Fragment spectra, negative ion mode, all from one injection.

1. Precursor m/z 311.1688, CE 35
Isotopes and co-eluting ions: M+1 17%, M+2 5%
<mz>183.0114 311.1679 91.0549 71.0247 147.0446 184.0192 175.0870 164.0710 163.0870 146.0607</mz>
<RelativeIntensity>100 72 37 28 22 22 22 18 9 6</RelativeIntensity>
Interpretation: Likely formula C17H28O3S ([M-H]-, ion C17H27O3S-). Estimated probability 0.99. RT = 298 s.
Peak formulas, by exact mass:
- 311.1679 = precursor
- 184.0192 = C8H8O3S-•
- 183.0114 = C8H7O3S- (loss of C9H20)
- 147.0446 = C9H7O2- (loss of C8H20OS)
- 91.0549 = C7H7-
Structure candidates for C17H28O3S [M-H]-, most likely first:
- 4-undecan-6-ylbenzenesulfonic acid, CCCCCC(CCCCC)c1ccc(S(=O)(=O)O)cc1 0.04
- 4-undecan-2-ylbenzenesulfonic acid, CCCCCCCCCC(C)c1ccc(S(=O)(=O)O)cc1 0.04
- 4-undecan-3-ylbenzenesulfonic acid, CCCCCCCCC(CC)c1ccc(S(=O)(=O)O)cc1 0.03
- C11-LAS, CCCCCCC(CCCC)c1ccc(S(=O)(=O)O)cc1 0.03
- other 0.86

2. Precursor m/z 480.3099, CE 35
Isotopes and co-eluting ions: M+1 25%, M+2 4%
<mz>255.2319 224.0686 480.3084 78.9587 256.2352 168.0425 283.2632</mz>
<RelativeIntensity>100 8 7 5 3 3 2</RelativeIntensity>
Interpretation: The ion is C23H47NO7P-. Estimated probability 1.00. RT = 300 s.
Peak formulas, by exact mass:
- 480.3084 = precursor
- 255.2319 = C16H31O2-
- 224.0686 = C7H15NO5P-
- 78.9587 = O3P-

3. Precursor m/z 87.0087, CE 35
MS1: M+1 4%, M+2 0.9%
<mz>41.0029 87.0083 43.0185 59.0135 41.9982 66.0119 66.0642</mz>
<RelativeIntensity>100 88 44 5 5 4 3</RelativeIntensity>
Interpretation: The ion is C3H3O3-. Estimated probability 1.00. RT = 300 s.
Peak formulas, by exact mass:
- 87.0083 = precursor
- 59.0135 = C2H3O2- (loss of CO)
- 43.0185 = C2H3O- (loss of CO2)
- 41.0029 = C2HO- (loss of CH2O2)

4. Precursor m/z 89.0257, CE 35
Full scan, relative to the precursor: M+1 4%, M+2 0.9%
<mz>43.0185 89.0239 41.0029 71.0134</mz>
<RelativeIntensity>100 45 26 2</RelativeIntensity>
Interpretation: The ion is C3H5O3-. Estimated probability 0.92. RT = 300 s.
Peak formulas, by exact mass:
- 89.0239 = precursor
- 43.0185 = C2H3O- (loss of CH2O2)
- 41.0029 = C2HO- (loss of CH4O2)

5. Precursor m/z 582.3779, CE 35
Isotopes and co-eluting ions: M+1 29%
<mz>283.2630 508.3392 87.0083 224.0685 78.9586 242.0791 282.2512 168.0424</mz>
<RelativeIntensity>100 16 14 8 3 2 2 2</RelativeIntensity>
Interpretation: Lipid LPC 18:0 (C26H54NO7P, [M+CH3COO]-), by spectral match. RT = 300 s.
Peak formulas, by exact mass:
- 283.2630 = C18H35O2-
- 242.0791 = C7H17NO6P-
- 224.0685 = C7H15NO5P-
- 168.0424 = C4H11NO4P-
- 78.9586 = O3P-

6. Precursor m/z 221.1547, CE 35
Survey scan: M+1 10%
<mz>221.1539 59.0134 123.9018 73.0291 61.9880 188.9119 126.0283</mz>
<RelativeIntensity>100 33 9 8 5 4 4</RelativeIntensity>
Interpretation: The ion is C14H21O2-. Estimated probability 1.00. RT = 301 s.
Peak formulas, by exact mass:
- 221.1539 = precursor
- 73.0291 = C3H5O2- (loss of C11H16)
- 59.0134 = C2H3O2- (loss of C12H18)

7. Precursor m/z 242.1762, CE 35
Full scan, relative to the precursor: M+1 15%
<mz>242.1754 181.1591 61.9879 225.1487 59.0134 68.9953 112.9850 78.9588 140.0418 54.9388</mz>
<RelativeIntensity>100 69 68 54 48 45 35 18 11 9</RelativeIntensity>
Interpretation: The ion is C13H24NO3-. Estimated probability 0.97. RT = 302 s.
Peak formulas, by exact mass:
- 242.1754 = precursor
- 225.1487 = C13H21O3- (loss of NH3)
- 181.1591 = C12H21O- (loss of CH3NO2)
- 59.0134 = C2H3O2- (loss of C11H21NO)

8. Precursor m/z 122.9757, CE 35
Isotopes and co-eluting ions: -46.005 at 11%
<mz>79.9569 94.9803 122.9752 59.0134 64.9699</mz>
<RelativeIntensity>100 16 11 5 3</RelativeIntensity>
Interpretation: The ion is C2H3O4S-. Estimated probability 1.00. RT = 302 s.
Peak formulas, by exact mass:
- 122.9752 = precursor
- 94.9803 = CH3O3S- (loss of CO)
- 59.0134 = C2H3O2- (loss of O2S)

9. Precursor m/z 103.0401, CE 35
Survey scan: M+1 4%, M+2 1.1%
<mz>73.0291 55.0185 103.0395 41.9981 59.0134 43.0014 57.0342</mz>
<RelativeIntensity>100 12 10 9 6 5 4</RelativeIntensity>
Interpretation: The ion is C4H7O3-. Estimated probability 1.00. RT = 302 s.
Peak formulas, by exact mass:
- 103.0395 = precursor
- 73.0291 = C3H5O2- (loss of CH2O)
- 59.0134 = C2H3O2- (loss of C2H4O)
- 57.0342 = C3H5O- (loss of CH2O2)
- 55.0185 = C3H3O- (loss of CH4O2)

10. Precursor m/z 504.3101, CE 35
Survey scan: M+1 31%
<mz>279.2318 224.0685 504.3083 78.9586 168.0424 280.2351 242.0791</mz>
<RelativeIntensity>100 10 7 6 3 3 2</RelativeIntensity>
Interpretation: Likely formula C25H48NO7P ([M-H]-, ion C25H47NO7P-). Estimated probability 0.99. RT = 302 s.
Peak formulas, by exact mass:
- 504.3083 = precursor
- 279.2318 = C18H31O2-
- 224.0685 = C7H15NO5P-
- 78.9586 = O3P-
Structure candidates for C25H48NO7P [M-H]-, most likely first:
- CCCCCC=CCC=CCCCCCCCC(=O)OCC(O)COP(=O)(O)OCCN(C)C (in silico) 0.13
- CCCCCC=CCC=CCCCCCCCC(=O)OC(CO)COP(=O)(O)OCCN(C)C 0.13
- other 0.74

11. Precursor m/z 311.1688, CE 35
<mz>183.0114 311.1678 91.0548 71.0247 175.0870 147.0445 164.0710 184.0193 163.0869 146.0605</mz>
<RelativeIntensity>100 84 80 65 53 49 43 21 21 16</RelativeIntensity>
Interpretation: Likely formula C17H28O3S ([M-H]-, ion C17H27O3S-). Likely class: Benzene and substituted derivatives. Estimated probability 0.97. RT = 303 s.
Peak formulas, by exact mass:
- 311.1678 = precursor
- 184.0193 = C8H8O3S-•
- 183.0114 = C8H7O3S- (loss of C9H20)
- 147.0445 = C9H7O2- (loss of C8H20OS)
- 91.0548 = C7H7-
Structure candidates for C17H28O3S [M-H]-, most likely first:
- 4-undecan-6-ylbenzenesulfonic acid, CCCCCC(CCCCC)c1ccc(S(=O)(=O)O)cc1 0.04
- 4-undecan-2-ylbenzenesulfonic acid, CCCCCCCCCC(C)c1ccc(S(=O)(=O)O)cc1 0.04
- 4-undecan-3-ylbenzenesulfonic acid, CCCCCCCCC(CC)c1ccc(S(=O)(=O)O)cc1 0.03
- C11-LAS, CCCCCCC(CCCC)c1ccc(S(=O)(=O)O)cc1 0.03
- other 0.86

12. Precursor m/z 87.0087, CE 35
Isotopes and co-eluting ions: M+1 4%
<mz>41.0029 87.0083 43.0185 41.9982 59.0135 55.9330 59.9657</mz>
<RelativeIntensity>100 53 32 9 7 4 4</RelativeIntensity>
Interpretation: The ion is C3H3O3-. Estimated probability 1.00. RT = 305 s.
Peak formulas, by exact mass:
- 87.0083 = precursor
- 59.0135 = C2H3O2- (loss of CO)
- 43.0185 = C2H3O- (loss of CO2)
- 41.0029 = C2HO- (loss of CH2O2)

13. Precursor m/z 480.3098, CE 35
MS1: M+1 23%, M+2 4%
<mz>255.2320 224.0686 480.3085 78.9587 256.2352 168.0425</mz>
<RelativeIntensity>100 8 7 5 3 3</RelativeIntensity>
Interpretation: The ion is C23H47NO7P-. Estimated probability 1.00. RT = 305 s.
Peak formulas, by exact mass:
- 480.3085 = precursor
- 255.2320 = C16H31O2-
- 224.0686 = C7H15NO5P-
- 78.9587 = O3P-

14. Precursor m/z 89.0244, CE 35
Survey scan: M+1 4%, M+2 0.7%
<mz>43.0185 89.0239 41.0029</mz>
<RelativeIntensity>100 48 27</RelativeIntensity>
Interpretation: The ion is C3H5O3-. Possibly formed in the source. Estimated probability 1.00. RT = 305 s.
Peak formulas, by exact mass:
- 89.0239 = precursor
- 43.0185 = C2H3O- (loss of CH2O2)
- 41.0029 = C2HO- (loss of CH4O2)

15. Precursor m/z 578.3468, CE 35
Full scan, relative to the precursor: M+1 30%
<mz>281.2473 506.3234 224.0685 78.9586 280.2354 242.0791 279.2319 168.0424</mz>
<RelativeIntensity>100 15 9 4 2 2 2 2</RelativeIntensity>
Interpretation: The ion is C28H53NO9P-. Estimated probability 0.98. RT = 306 s.
Peak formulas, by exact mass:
- 506.3234 = C25H49NO7P- (loss of C3H4O2)
- 281.2473 = C18H33O2-
- 224.0685 = C7H15NO5P-

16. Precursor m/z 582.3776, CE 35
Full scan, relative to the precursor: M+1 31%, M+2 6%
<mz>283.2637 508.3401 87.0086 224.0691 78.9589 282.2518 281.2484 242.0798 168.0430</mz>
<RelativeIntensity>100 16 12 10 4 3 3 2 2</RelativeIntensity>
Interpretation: Lipid LPC 18:0 (C26H54NO7P, [M+CH3COO]-), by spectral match. RT = 306 s.
Peak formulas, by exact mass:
- 283.2637 = C18H35O2-
- 224.0691 = C7H15NO5P-
- 168.0430 = C4H11NO4P-
- 78.9589 = O3P-

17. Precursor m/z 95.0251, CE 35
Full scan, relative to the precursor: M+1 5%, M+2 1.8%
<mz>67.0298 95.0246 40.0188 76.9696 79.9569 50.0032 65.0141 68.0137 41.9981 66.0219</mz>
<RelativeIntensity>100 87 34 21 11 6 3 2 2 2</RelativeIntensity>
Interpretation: Likely formula C4H4N2O ([M-H]-, ion C4H3N2O-). Estimated probability 0.99. RT = 306 s.
Peak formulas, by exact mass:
- 95.0246 = precursor
- 67.0298 = C3H3N2- (loss of CO)
- 50.0032 = C3N- (loss of CH3NO)
- 40.0188 = C2H2N- (loss of C2HNO)
Structure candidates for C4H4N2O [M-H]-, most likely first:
- 1H-imidazole-5-carbaldehyde, O=Cc1cnc[nH]1 0.24
- 2-Hydroxypyrazine, O=c1cncc[nH]1 0.03
- other 0.73

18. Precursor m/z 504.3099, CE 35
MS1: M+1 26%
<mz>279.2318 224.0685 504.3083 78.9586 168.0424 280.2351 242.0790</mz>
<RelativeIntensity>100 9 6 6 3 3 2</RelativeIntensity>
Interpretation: Likely formula C25H48NO7P ([M-H]-, ion C25H47NO7P-). Estimated probability 0.99. RT = 308 s.
Peak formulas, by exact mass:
- 504.3083 = precursor
- 279.2318 = C18H31O2-
- 224.0685 = C7H15NO5P-
- 78.9586 = O3P-
Structure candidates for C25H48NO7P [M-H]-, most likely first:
- CCCCCC=CCC=CCCCCCCCC(=O)OCC(O)COP(=O)(O)OCCN(C)C (in silico) 0.13
- CCCCCC=CCC=CCCCCCCCC(=O)OC(CO)COP(=O)(O)OCCN(C)C 0.13
- other 0.74

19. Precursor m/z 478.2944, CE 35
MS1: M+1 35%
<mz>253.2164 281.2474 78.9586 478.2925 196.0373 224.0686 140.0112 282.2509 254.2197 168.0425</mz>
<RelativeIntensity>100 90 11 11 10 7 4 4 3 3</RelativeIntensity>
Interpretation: Fragments are those of a lysophosphatidylethanolamine. Mass fits LPE 18:1, C23H46NO7P, as [M-H]-. RT = 309 s.
Peak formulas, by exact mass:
- 478.2925 = precursor
- 281.2474 = C18H33O2- (loss of C5H12NO5P)
- 253.2164 = C16H29O2-
- 224.0686 = C7H15NO5P-
- 196.0373 = C5H11NO5P-
- 140.0112 = C2H7NO4P-
- 78.9586 = O3P-

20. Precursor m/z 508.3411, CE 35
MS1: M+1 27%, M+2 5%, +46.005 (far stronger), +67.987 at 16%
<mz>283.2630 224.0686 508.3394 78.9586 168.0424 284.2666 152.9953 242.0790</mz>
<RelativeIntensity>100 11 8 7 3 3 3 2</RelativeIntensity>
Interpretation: The ion is C25H51NO7P-. Likely class: Glycerophospholipids. Estimated probability 1.00. RT = 309 s.
Peak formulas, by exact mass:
- 508.3394 = precursor
- 283.2630 = C18H35O2-
- 224.0686 = C7H15NO5P-
- 78.9586 = O3P-

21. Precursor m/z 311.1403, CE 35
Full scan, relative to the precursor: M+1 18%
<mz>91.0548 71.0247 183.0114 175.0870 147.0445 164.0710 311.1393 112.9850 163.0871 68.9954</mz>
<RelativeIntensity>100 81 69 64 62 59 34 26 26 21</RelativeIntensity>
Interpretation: [M-H]- of C18H20N2O3: Phe-Phe, NC(Cc1ccccc1)C(=O)NC(Cc1ccccc1)C(=O)O, or an isomer much like it. Estimated probability 0.97. RT = 309 s.
Peak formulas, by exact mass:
- 311.1393 = precursor
- 175.0870 = C10H11N2O- (loss of C8H8O2)
- 164.0710 = C9H10NO2- (loss of C9H9NO)
- 163.0871 = C9H11N2O- (loss of C9H8O2)
- 147.0445 = C9H7O2- (loss of C9H12N2O)
- 91.0548 = C7H7-
- 71.0247 = C2H3N2O-
Structure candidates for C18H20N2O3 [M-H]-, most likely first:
- Phe-Phe, NC(Cc1ccccc1)C(=O)NC(Cc1ccccc1)C(=O)O 0.47
- other 0.53

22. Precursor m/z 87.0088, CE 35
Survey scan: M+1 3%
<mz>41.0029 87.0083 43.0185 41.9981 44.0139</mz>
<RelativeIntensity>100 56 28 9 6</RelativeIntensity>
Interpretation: The ion is C3H3O3-. Estimated probability 1.00. RT = 310 s.
Peak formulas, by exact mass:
- 87.0083 = precursor
- 43.0185 = C2H3O- (loss of CO2)
- 41.0029 = C2HO- (loss of CH2O2)

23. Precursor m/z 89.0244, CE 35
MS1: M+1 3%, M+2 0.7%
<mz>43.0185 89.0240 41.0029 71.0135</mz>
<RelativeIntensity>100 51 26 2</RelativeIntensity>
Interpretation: The ion is C3H5O3-. Possibly formed in the source. Estimated probability 1.00. RT = 310 s.
Peak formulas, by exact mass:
- 89.0240 = precursor
- 43.0185 = C2H3O- (loss of CH2O2)
- 41.0029 = C2HO- (loss of CH4O2)

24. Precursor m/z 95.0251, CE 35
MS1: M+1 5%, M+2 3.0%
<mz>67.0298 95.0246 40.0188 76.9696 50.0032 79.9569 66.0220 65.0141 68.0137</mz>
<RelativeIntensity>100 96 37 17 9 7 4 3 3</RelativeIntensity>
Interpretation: Likely formula C4H4N2O ([M-H]-, ion C4H3N2O-). Estimated probability 0.99. RT = 310 s.
Peak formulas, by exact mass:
- 95.0246 = precursor
- 67.0298 = C3H3N2- (loss of CO)
- 50.0032 = C3N- (loss of CH3NO)
- 40.0188 = C2H2N- (loss of C2HNO)
Structure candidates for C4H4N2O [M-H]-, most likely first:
- 1H-imidazole-5-carbaldehyde, O=Cc1cnc[nH]1 0.24
- 2-Hydroxypyrazine, O=c1cncc[nH]1 0.03
- other 0.73

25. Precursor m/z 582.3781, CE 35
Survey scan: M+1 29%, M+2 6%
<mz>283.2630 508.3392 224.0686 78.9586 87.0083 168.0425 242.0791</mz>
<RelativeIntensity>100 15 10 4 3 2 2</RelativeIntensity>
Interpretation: C26H54NO7P, seen as [M+CH3COO]-: LPC 18:0. RT = 311 s.
Peak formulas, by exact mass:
- 283.2630 = C18H35O2-
- 242.0791 = C7H17NO6P-
- 224.0686 = C7H15NO5P-
- 168.0425 = C4H11NO4P-
- 78.9586 = O3P-

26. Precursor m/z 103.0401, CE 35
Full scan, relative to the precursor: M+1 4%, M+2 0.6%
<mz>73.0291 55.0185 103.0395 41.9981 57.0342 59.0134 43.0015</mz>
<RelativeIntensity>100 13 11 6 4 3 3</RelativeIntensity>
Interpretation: The ion is C4H7O3-. Estimated probability 1.00. RT = 311 s.
Peak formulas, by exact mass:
- 103.0395 = precursor
- 73.0291 = C3H5O2- (loss of CH2O)
- 55.0185 = C3H3O- (loss of CH4O2)

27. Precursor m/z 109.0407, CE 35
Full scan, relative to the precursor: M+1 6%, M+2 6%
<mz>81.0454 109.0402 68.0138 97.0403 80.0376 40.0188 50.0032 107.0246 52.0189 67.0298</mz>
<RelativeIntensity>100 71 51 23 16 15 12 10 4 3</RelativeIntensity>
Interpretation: The ion is C5H5N2O-. Estimated probability 1.00. RT = 312 s.
Peak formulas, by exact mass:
- 109.0402 = precursor
- 81.0454 = C4H5N2- (loss of CO)
- 80.0376 = C4H4N2-•
- 68.0138 = C3H2NO- (loss of C2H3N)
- 50.0032 = C3N- (loss of C2H5NO)
- 40.0188 = C2H2N- (loss of C3H3NO)

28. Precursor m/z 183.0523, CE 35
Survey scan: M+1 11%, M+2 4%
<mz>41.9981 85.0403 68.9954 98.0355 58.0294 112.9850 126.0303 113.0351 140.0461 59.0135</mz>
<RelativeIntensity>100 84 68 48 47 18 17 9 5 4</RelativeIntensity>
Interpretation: Likely formula C6H8N4O3 ([M-H]-, ion C6H7N4O3-). Estimated probability 0.99. RT = 312 s.
Peak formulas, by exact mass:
- 140.0461 = C5H6N3O2- (loss of HNCO)
- 126.0303 = C4H4N3O2- (loss of C2H3NO)
- 113.0351 = C4H5N2O2- (loss of C2H2N2O)
- 98.0355 = C3H4N3O- (loss of C3H3NO2)
- 85.0403 = C3H5N2O- (loss of C3H2N2O2)
- 59.0135 = C2H3O2- (loss of C4H4N4O)
- 58.0294 = C2H4NO- (loss of C4H3N3O2)
- 41.9981 = CNO- (loss of C5H7N3O2)

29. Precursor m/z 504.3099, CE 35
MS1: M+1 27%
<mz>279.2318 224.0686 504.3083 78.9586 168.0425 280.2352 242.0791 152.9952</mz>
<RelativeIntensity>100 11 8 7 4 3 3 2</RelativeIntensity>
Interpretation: Likely formula C25H48NO7P ([M-H]-, ion C25H47NO7P-). Likely class: Glycerophospholipids. Estimated probability 0.99. RT = 312 s.
Peak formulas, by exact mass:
- 504.3083 = precursor
- 279.2318 = C18H31O2-
- 224.0686 = C7H15NO5P-
- 78.9586 = O3P-
Structure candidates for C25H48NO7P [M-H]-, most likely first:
- CCCCCC=CCC=CCCCCCCCC(=O)OCC(O)COP(=O)(O)OCCN(C)C (in silico) 0.13
- CCCCCC=CCC=CCCCCCCCC(=O)OC(CO)COP(=O)(O)OCCN(C)C 0.13
- other 0.74

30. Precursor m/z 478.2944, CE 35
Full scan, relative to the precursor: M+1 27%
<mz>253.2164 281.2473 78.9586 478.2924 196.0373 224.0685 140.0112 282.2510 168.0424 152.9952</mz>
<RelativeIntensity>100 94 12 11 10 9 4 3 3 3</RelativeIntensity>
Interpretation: [M-H]- of LPE 18:1, C23H46NO7P (rule-based lipid annotation). RT = 313 s.
Peak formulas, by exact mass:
- 478.2924 = precursor
- 281.2473 = C18H33O2- (loss of C5H12NO5P)
- 253.2164 = C16H29O2-
- 224.0685 = C7H15NO5P-
- 196.0373 = C5H11NO5P-
- 78.9586 = O3P-

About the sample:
Species: Homo sapiens
MS platform: Thermo Orbitrap Fusion Lumos Tribrid
Clinical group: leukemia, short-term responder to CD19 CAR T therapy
Material: bone marrow serum
Treatment: CD19 CAR T cell therapy
Method: HILIC negative
Time: day 28 after CAR T infusion
Sample metadata: outcome: Short term responders
Study: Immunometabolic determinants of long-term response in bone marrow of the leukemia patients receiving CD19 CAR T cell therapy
